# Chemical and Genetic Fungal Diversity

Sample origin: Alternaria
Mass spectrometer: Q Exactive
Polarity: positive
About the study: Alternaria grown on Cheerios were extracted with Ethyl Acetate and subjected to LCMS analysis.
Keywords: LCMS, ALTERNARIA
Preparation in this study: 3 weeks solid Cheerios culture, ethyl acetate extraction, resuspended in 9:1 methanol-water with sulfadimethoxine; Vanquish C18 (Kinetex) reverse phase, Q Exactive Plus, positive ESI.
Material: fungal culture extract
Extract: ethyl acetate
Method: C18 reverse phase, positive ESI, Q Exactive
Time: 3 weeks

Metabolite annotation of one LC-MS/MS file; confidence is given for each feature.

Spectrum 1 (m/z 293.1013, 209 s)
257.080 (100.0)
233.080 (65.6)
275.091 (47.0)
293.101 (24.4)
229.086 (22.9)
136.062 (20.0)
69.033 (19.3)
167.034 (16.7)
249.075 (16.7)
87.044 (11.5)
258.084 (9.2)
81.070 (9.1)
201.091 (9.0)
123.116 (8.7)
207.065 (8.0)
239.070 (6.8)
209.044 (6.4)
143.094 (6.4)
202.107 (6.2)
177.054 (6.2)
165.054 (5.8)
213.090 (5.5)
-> Likely formula C15H16O6 ([M+H]+, ion C15H17O6+).
Fragment ions: 293.101 = precursor; 275.091 = C15H15O5+ (H2O lost); 257.080 = C15H13O4+ (2 H2O lost); 249.075 = C13H13O5+ (C2H4O lost); 239.070 = C15H11O3+ (3 H2O lost); 233.080 = C13H13O4+ (C2H4O2 lost); 229.086 = C14H13O3+ (CH2O2 + H2O lost); 213.090 = C14H13O2+ (CH4O4 lost); 209.044 = C10H9O5+ (C5H8O lost); 207.065 = C11H11O4+ (C4H6O2 lost); 201.091 = C13H13O2+ (C2H4O4 lost); 177.054 = C10H9O3+; 167.034 = C8H7O4+; 165.054 = C9H9O3+; 87.044 = C4H7O2+; 81.070 = C6H9+; 69.033 = C4H5O+
Candidates for C15H16O6 [M+H]+, with the chance of each: Altenuene, COc1cc(O)c2c(c1)C1=CC(O)C(O)CC1(C)OC2=O (44%); Penicillol B, COc1cc(O)c2c(c1)CC1(CC(=O)CC(C)O1)OC2=O (3%); not listed (53%)

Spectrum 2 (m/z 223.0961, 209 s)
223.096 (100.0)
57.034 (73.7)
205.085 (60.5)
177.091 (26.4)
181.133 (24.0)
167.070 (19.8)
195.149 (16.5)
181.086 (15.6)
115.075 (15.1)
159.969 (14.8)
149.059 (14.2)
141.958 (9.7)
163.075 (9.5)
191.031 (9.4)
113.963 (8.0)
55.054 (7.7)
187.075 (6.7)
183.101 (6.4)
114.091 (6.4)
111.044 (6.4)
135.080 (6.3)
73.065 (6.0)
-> Likely formula C12H14O4 ([M+H]+, ion C12H15O4+).
Fragment ions: 223.096 = precursor; 205.085 = C12H13O3+ (H2O lost); 187.075 = C12H11O2+ (2 H2O lost); 181.086 = C10H13O3+ (C2H2O lost); 177.091 = C11H13O2+ (CH2O2 lost); 167.070 = C9H11O3+ (C3H4O lost); 163.075 = C10H11O2+ (C2H4O2 lost); 149.059 = C9H9O2+ (C3H6O2 lost); 135.080 = C9H11O+ (C3H4O3 lost); 115.075 = C6H11O2+; 111.044 = C6H7O2+; 73.065 = C4H9O+; 57.034 = C3H5O+; 55.054 = C4H7+

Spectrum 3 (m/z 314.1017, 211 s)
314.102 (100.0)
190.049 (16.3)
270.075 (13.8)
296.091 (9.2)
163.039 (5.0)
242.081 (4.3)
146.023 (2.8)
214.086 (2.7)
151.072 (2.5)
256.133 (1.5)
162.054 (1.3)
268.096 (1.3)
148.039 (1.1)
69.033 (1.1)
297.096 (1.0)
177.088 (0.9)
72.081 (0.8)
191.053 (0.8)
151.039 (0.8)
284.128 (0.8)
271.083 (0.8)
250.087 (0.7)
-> Likely formula C17H15NO5 ([M+H]+, ion C17H16NO5+).
Fragment ions: 314.102 = precursor; 296.091 = C17H14NO4+ (H2O lost); 270.075 = C15H12NO4+ (C2H4O lost); 268.096 = C16H14NO3+ (CH2O2 lost); 250.087 = C16H12NO2+ (CH2O2 + H2O lost); 242.081 = C14H12NO3+ (C3H4O2 lost); 214.086 = C13H12NO2+; 190.049 = C10H8NO3+; 163.039 = C9H7O3+; 162.054 = C9H8NO2+; 151.039 = C8H7O3+; 148.039 = C8H6NO2+; 69.033 = C4H5O+

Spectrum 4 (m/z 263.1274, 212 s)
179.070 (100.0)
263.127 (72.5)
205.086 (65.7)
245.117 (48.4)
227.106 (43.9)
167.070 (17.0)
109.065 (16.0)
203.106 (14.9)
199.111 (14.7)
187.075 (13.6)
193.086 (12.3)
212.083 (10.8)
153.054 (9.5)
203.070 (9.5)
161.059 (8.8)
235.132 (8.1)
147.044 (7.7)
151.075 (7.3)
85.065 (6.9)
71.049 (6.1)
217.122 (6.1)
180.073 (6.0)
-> Ion formula C15H19O4+; adduct and structure open.
Fragment ions: 263.127 = precursor; 245.117 = C15H17O3+ (H2O lost); 235.132 = C14H19O3+ (CO lost); 227.106 = C15H15O2+ (2 H2O lost); 217.122 = C14H17O2+ (CH2O2 lost); 212.083 = C14H12O2+•; 205.086 = C12H13O3+ (C3H6O lost); 203.106 = C13H15O2+ (C2H4O2 lost); 203.070 = C12H11O3+ (C3H8O lost); 199.111 = C14H15O+ (CH2O2 + H2O lost); 193.086 = C11H13O3+ (C4H6O lost); 187.075 = C12H11O2+ (C3H8O2 lost); 179.070 = C10H11O3+ (C5H8O lost); 167.070 = C9H11O3+ (C6H8O lost); 161.059 = C10H9O2+; 153.054 = C8H9O3+; 151.075 = C9H11O2+; 147.044 = C9H7O2+; 109.065 = C7H9O+; 85.065 = C5H9O+; 71.049 = C4H7O+

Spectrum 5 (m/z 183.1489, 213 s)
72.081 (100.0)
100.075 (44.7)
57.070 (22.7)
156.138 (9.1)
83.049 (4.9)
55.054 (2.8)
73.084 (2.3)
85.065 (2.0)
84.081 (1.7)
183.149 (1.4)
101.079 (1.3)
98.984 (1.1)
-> Ion formula C10H19N2O+; adduct and structure open.
Fragment ions: 183.149 = precursor; 156.138 = C9H18NO+ (HCN lost); 100.075 = C5H10NO+ (C5H9N lost); 83.049 = C5H7O+; 72.081 = C4H10N+; 57.070 = C4H9+

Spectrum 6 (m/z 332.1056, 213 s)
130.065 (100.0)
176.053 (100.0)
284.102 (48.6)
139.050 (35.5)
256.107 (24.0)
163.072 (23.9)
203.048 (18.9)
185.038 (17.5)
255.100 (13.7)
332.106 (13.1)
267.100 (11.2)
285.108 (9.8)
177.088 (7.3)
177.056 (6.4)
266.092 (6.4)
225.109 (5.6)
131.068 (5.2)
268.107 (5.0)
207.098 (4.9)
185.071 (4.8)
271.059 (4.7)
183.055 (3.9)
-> Likely formula C16H17N3O3S ([M+H]+, ion C16H18N3O3S+).
Fragment ions: 332.106 = precursor; 284.102 = C15H14N3O3+ (CH4S lost); 268.107 = C15H14N3O2+ (CH4OS lost); 267.100 = C15H13N3O2+•; 266.092 = C15H12N3O2+ (CH6OS lost); 256.107 = C14H14N3O2+ (C2H4OS lost); 255.100 = C14H13N3O2+•; 185.071 = C11H9N2O+; 176.053 = C10H10NS+; 139.050 = C6H7N2O2+; 130.065 = C9H8N+
Candidates for C16H17N3O3S [M+H]+, with the chance of each: CSC1(CO)C(=O)NC(=Cc2c[nH]c3ccccc23)C(=O)N1C (18%); not listed (82%)

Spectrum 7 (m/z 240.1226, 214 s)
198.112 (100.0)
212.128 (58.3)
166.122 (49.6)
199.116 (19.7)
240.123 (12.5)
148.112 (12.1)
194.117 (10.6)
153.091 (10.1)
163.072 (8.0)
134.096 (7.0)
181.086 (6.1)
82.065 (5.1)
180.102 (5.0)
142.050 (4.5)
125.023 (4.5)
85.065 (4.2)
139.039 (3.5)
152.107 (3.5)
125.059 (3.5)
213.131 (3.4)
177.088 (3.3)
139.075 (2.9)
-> Ion formula C12H18NO4+; adduct and structure open.
Fragment ions: 240.123 = precursor; 212.128 = C11H18NO3+ (CO lost); 198.112 = C10H16NO3+ (C2H2O lost); 194.117 = C11H16NO2+ (CH2O2 lost); 181.086 = C10H13O3+ (C2H5NO lost); 180.102 = C10H14NO2+ (C2H4O2 lost); 166.122 = C10H16NO+ (C2H2O3 lost); 153.091 = C9H13O2+ (C3H5NO2 lost); 148.112 = C10H14N+ (C2H4O4 lost); 142.050 = C6H8NO3+ (C6H10O lost); 134.096 = C9H12N+; 125.023 = C6H5O3+; 85.065 = C5H9O+; 82.065 = C5H8N+

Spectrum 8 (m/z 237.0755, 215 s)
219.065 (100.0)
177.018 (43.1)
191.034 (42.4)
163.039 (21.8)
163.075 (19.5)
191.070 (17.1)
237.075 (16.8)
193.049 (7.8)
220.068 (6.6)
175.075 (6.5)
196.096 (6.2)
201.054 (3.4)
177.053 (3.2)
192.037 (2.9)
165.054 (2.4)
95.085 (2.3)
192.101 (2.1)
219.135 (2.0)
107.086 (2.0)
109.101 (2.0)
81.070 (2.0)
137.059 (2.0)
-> Ion formula C12H13O5+; adduct and structure open.
Fragment ions: 237.075 = precursor; 219.065 = C12H11O4+ (H2O lost); 193.049 = C10H9O4+ (C2H4O lost); 191.070 = C11H11O3+ (CH2O2 lost); 191.034 = C10H7O4+ (C2H6O lost); 177.018 = C9H5O4+ (C3H8O lost); 175.075 = C11H11O2+ (CH2O3 lost); 163.075 = C10H11O2+ (C2H2O3 lost); 163.039 = C9H7O3+ (C3H6O2 lost)

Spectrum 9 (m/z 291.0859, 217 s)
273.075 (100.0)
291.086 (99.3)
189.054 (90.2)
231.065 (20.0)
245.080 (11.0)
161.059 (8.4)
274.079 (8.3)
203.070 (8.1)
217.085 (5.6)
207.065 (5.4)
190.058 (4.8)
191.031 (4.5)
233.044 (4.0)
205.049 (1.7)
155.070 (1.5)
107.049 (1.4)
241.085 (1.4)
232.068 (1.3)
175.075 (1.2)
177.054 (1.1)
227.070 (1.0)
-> Likely formula C15H14O6 ([M+H]+, ion C15H15O6+).
Fragment ions: 291.086 = precursor; 273.075 = C15H13O5+ (H2O lost); 245.080 = C14H13O4+ (CH2O2 lost); 233.044 = C12H9O5+ (C3H6O lost); 231.065 = C13H11O4+ (C2H4O2 lost); 217.085 = C13H13O3+ (C2H2O3 lost); 207.065 = C11H11O4+ (C4H4O2 lost); 203.070 = C12H11O3+ (C3H4O3 lost); 189.054 = C11H9O3+; 161.059 = C10H9O2+

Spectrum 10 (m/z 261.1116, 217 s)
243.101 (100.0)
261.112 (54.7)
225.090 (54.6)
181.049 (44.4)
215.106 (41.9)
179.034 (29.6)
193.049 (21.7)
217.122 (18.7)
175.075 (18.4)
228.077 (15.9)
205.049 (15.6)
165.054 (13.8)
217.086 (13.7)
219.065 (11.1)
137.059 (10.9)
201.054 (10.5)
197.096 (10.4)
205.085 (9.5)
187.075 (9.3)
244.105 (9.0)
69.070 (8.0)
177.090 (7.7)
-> Ion formula C15H17O4+; adduct and structure open.
Fragment ions: 261.112 = precursor; 243.101 = C15H15O3+ (H2O lost); 228.077 = C14H12O3+•; 225.090 = C15H13O2+ (2 H2O lost); 219.065 = C12H11O4+ (C3H6 lost); 217.122 = C14H17O2+ (CO2 lost); 217.086 = C13H13O3+ (C2H4O lost); 215.106 = C14H15O2+ (CH2O2 lost); 205.085 = C12H13O3+ (C3H4O lost); 205.049 = C11H9O4+ (C4H8 lost); 201.054 = C12H9O3+ (C3H8O lost); 197.096 = C14H13O+ (CH2O2 + H2O lost); 193.049 = C10H9O4+ (C5H8 lost); 187.075 = C12H11O2+ (C3H6O2 lost); 181.049 = C9H9O4+ (C6H8 lost); 179.034 = C9H7O4+ (C6H10 lost); 177.090 = C11H13O2+ (C4H4O2 lost); 175.075 = C11H11O2+ (C4H6O2 lost); 165.054 = C9H9O3+ (C6H8O lost); 137.059 = C8H9O2+; 69.070 = C5H9+

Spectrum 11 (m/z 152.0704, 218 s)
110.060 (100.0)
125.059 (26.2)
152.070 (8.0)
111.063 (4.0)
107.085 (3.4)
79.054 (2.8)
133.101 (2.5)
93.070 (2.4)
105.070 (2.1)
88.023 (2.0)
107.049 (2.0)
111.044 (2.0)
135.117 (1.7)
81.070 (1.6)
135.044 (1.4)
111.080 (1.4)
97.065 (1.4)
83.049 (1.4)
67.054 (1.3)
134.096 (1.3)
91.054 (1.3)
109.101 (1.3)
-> Ion formula C8H10NO2+; adduct and structure open.
Fragment ions: 152.070 = precursor; 125.059 = C7H9O2+ (HCN lost); 110.060 = C6H8NO+ (C2H2O lost)

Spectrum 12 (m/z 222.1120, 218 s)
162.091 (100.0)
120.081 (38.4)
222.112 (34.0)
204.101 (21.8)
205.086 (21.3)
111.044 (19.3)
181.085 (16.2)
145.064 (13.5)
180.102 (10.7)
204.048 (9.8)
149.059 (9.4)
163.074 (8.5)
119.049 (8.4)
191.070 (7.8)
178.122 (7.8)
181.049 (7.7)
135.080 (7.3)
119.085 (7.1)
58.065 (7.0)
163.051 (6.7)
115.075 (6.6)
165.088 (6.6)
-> Ion formula C12H16NO3+; adduct and structure open.
Fragment ions: 222.112 = precursor; 205.086 = C12H13O3+ (NH3 lost); 204.101 = C12H14NO2+ (H2O lost); 191.070 = C11H11O3+ (CH5N lost); 181.085 = C10H13O3+ (C2H3N lost); 180.102 = C10H14NO2+ (C2H2O lost); 178.122 = C11H16NO+ (CO2 lost); 163.074 = C10H11O2+ (C2H5NO lost); 162.091 = C10H12NO+ (C2H4O2 lost); 149.059 = C9H9O2+ (C3H7NO lost); 145.064 = C10H9O+ (C2H7NO2 lost); 135.080 = C9H11O+ (C3H5NO2 lost); 120.081 = C8H10N+; 119.085 = C9H11+; 119.049 = C8H7O+; 115.075 = C6H11O2+; 111.044 = C6H7O2+; 58.065 = C3H8N+

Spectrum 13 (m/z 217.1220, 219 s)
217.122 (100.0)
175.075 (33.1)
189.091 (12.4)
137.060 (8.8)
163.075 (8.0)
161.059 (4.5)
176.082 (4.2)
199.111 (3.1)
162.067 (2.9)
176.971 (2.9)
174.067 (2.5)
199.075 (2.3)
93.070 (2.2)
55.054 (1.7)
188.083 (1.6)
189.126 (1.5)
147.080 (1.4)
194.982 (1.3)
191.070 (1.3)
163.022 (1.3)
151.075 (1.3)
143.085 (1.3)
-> Ion formula C14H17O2+; adduct and structure open. Possibly an in-source product of 10.
Fragment ions: 217.122 = precursor; 199.111 = C14H15O+ (H2O lost); 189.126 = C13H17O+ (CO lost); 189.091 = C12H13O2+ (C2H4 lost); 176.082 = C11H12O2+•; 175.075 = C11H11O2+ (C3H6 lost); 163.075 = C10H11O2+ (C4H6 lost); 161.059 = C10H9O2+ (C4H8 lost); 147.080 = C10H11O+ (C4H6O lost); 137.060 = C8H9O2+ (C6H8 lost); 93.070 = C7H9+; 55.054 = C4H7+

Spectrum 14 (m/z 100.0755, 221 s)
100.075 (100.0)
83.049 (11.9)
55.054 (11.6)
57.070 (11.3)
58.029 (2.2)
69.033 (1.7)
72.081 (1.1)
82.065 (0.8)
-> Ion formula C5H10NO+; adduct and structure open.
Fragment ions: 100.075 = precursor; 83.049 = C5H7O+ (NH3 lost); 82.065 = C5H8N+ (H2O lost); 72.081 = C4H10N+ (CO lost); 69.033 = C4H5O+ (CH5N lost); 58.029 = C2H4NO+ (C3H6 lost); 57.070 = C4H9+ (HNCO lost); 55.054 = C4H7+ (CH3NO lost)

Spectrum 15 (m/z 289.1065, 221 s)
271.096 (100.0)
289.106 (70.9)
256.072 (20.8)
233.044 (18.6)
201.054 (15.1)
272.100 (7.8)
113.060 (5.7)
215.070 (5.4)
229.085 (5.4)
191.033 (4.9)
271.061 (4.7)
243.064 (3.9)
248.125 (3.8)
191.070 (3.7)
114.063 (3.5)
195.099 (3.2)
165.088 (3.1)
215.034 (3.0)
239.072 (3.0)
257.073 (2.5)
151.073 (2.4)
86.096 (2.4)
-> Likely formula C16H16O5 ([M+H]+, ion C16H17O5+).
Fragment ions: 289.106 = precursor; 271.096 = C16H15O4+ (H2O lost); 256.072 = C15H12O4+•; 233.044 = C12H9O5+ (C4H8 lost); 229.085 = C14H13O3+ (C2H4O2 lost); 215.070 = C13H11O3+ (C3H6O2 lost); 201.054 = C12H9O3+ (C4H8O2 lost); 191.033 = C10H7O4+ (C6H10O lost); 113.060 = C6H9O2+

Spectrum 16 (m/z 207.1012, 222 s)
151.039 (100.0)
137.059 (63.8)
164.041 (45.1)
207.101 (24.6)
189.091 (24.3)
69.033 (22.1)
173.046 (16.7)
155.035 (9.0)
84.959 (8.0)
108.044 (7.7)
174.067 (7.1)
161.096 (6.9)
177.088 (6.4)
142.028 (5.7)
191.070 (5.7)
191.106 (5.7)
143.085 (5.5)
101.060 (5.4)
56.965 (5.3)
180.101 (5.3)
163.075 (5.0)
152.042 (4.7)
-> Likely formula C12H14O3 ([M+H]+, ion C12H15O3+).
Fragment ions: 207.101 = precursor; 191.070 = C11H11O3+ (CH4 lost); 189.091 = C12H13O2+ (H2O lost); 163.075 = C10H11O2+ (C2H4O lost); 161.096 = C11H13O+ (CH2O2 lost); 151.039 = C8H7O3+ (C4H8 lost); 143.085 = C11H11+ (CH2O2 + H2O lost); 137.059 = C8H9O2+ (C4H6O lost); 101.060 = C5H9O2+; 69.033 = C4H5O+

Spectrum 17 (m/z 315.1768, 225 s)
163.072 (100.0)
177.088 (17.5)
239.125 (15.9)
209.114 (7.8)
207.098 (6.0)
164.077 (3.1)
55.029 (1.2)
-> Ion formula C12H23N6O4+; adduct and structure open. This ion alone may not settle the call.
Fragment ions: 239.125 = C9H15N6O2+ (C3H8O2 lost); 209.114 = C8H13N6O+; 163.072 = C6H7N6+

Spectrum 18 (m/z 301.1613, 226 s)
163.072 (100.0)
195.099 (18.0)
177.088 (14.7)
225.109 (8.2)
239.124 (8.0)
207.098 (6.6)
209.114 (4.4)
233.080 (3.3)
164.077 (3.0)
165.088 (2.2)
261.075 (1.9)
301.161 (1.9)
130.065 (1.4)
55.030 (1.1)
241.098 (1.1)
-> Likely formula C11H20N6O4 ([M+H]+, ion C11H21N6O4+).
Fragment ions: 301.161 = precursor; 239.124 = C9H15N6O2+ (C2H6O2 lost); 225.109 = C8H13N6O2+ (C3H8O2 lost); 209.114 = C8H13N6O+ (C3H8O3 lost); 207.098 = C8H11N6O+ (C3H10O3 lost); 195.099 = C7H11N6O+; 163.072 = C6H7N6+
Candidates, with the chance of each: COCNc1nc(N(CO)COC)nc(N(CO)COC)n1 as [M+H-H2O]+ (18%); COCNc1nc(NC(C)=O)nc(N(COC)COC)n1 as [M+H]+ (7%); COCN(CO)c1nc(NCO)nc(N(COC)COC)n1 as [M+H-H2O]+ (6%); COCNc1nc(N(C)COC)nc(N(C=O)COC)n1 as [M+H]+ (4%); not listed (65%)

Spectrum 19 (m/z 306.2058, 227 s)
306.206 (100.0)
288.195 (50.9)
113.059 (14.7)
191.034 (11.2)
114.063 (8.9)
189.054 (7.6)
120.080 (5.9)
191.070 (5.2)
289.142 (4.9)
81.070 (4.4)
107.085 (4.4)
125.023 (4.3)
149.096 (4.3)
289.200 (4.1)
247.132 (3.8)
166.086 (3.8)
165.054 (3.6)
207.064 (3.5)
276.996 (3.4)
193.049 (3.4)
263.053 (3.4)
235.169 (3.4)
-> Ion formula C18H28NO3+; adduct and structure open.
Fragment ions: 306.206 = precursor; 288.195 = C18H26NO2+ (H2O lost); 247.132 = C15H19O3+ (C3H9N lost); 235.169 = C15H23O2+ (C3H5NO lost); 191.070 = C11H11O3+; 166.086 = C9H12NO2+; 165.054 = C9H9O3+; 149.096 = C10H13O+; 125.023 = C6H5O3+; 120.080 = C8H10N+; 113.059 = C6H9O2+; 107.085 = C8H11+; 81.070 = C6H9+

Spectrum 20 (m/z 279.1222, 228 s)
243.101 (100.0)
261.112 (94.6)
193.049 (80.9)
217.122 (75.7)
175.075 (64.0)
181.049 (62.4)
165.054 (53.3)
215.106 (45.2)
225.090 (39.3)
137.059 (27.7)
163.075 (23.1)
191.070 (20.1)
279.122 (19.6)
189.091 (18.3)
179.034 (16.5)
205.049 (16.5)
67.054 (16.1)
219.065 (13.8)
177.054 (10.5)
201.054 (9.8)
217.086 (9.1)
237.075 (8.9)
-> Ion formula C15H19O5+; adduct and structure open.
Fragment ions: 279.122 = precursor; 261.112 = C15H17O4+ (H2O lost); 243.101 = C15H15O3+ (2 H2O lost); 237.075 = C12H13O5+ (C3H6 lost); 225.090 = C15H13O2+ (3 H2O lost); 219.065 = C12H11O4+ (C3H8O lost); 217.122 = C14H17O2+ (CH2O3 lost); 217.086 = C13H13O3+ (C2H6O2 lost); 215.106 = C14H15O2+ (CH2O2 + H2O lost); 205.049 = C11H9O4+ (C4H10O lost); 201.054 = C12H9O3+ (C3H10O2 lost); 193.049 = C10H9O4+ (C5H10O lost); 191.070 = C11H11O3+ (C4H8O2 lost); 189.091 = C12H13O2+ (C3H6O3 lost); 181.049 = C9H9O4+ (C6H10O lost); 179.034 = C9H7O4+; 177.054 = C10H9O3+; 175.075 = C11H11O2+; 165.054 = C9H9O3+; 163.075 = C10H11O2+; 137.059 = C8H9O2+; 67.054 = C5H7+

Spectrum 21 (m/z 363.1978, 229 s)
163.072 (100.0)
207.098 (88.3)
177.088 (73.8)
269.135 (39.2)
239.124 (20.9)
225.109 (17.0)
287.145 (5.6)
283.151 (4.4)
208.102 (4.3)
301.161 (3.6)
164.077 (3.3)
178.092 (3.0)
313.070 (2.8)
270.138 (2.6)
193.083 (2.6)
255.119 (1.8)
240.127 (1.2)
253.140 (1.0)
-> Likely formula C13H26N6O6 ([M+H]+, ion C13H27N6O6+).
Fragment ions: 287.145 = C10H19N6O4+ (C3H8O2 lost); 283.151 = C11H19N6O3+ (C2H8O3 lost); 269.135 = C10H17N6O3+ (C3H10O3 lost); 177.088 = C7H9N6+; 163.072 = C6H7N6+
Candidates for C13H26N6O6 [M+H]+, with the chance of each: COCN(CO)c1nc(N(CO)COC)nc(N(COC)COC)n1 (46%); COCN(COC)c1nc(N(CO)CO)nc(N(COC)COC)n1 (23%); not listed (31%)

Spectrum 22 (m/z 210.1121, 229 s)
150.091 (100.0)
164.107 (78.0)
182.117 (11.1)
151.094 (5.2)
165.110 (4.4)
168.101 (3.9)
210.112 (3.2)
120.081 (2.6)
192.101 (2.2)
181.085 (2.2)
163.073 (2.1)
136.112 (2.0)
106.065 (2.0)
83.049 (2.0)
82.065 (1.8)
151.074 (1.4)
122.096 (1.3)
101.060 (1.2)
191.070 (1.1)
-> Ion formula C11H16NO3+; adduct and structure open.
Fragment ions: 210.112 = precursor; 182.117 = C10H16NO2+ (CO lost); 164.107 = C10H14NO+ (CH2O2 lost); 150.091 = C9H12NO+ (C2H4O2 lost)

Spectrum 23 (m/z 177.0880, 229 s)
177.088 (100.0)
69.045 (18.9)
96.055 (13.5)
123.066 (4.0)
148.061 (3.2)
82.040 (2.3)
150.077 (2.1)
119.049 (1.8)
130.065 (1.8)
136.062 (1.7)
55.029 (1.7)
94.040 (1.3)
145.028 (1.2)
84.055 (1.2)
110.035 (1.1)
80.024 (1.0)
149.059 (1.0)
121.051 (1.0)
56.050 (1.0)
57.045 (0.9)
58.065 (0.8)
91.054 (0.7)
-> Ion formula C7H9N6+; adduct and structure open.
Fragment ions: 177.088 = precursor; 150.077 = C6H8N5+ (HCN lost); 148.061 = C6H6N5+ (CH3N lost); 136.062 = C5H6N5+ (C2H3N lost); 123.066 = C5H7N4+ (C2H2N2 lost); 121.051 = C5H5N4+ (C2H4N2 lost); 96.055 = C4H6N3+ (C3H3N3 lost); 94.040 = C4H4N3+ (C3H5N3 lost); 84.055 = C3H6N3+ (C4H3N3 lost); 82.040 = C3H4N3+ (C4H5N3 lost); 80.024 = C3H2N3+ (C4H7N3 lost); 69.045 = C3H5N2+; 57.045 = C2H5N2+; 56.050 = C3H6N+; 55.029 = C2H3N2+

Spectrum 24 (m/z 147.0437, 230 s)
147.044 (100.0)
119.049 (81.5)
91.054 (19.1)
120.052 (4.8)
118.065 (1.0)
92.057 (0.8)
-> Ion formula C9H7O2+; adduct and structure open.
Fragment ions: 147.044 = precursor; 119.049 = C8H7O+ (CO lost); 91.054 = C7H7+ (C2O2 lost)

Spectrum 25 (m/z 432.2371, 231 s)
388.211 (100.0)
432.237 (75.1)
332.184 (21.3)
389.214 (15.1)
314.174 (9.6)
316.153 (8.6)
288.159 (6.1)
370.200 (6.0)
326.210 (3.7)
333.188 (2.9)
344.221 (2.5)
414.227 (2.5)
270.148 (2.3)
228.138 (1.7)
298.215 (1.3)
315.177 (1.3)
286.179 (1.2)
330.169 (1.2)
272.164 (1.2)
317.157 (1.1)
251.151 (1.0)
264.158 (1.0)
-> Best ion formula, uncertain: C24H34NO6+.
Fragment ions: 432.237 = precursor; 388.211 = C22H30NO5+ (C2H4O lost); 370.200 = C22H28NO4+ (C2H6O2 lost); 332.184 = C19H26NO4+; 316.153 = C18H22NO4+; 314.174 = C19H24NO3+; 288.159 = C17H22NO3+
